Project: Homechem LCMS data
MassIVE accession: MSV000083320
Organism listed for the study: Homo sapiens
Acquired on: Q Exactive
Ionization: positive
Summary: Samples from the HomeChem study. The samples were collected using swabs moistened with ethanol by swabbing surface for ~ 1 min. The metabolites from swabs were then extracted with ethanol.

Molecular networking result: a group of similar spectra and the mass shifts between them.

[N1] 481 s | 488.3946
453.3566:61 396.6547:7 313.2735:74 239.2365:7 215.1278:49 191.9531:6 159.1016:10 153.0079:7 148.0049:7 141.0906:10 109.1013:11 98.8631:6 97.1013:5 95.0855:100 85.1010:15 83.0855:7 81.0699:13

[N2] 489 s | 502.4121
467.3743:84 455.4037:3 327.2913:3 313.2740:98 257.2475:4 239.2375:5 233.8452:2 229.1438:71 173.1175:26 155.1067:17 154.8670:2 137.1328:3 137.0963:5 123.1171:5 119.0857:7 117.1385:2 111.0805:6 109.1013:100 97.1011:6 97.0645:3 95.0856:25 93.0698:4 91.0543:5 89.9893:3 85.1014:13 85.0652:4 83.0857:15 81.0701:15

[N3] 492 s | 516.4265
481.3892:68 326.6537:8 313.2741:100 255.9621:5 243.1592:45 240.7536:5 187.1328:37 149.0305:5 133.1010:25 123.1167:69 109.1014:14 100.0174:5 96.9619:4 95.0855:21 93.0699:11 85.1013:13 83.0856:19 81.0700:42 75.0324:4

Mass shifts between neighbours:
N2 = N1 +CH2 (14.0175)
N3 = N2 +CH2 (14.0144)

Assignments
N2: Best ion formula, uncertain: C28H56NO6+.
N1: Composition C27H54NO6+; not identified further.
N3: Composition C29H58NO6+; not identified further.
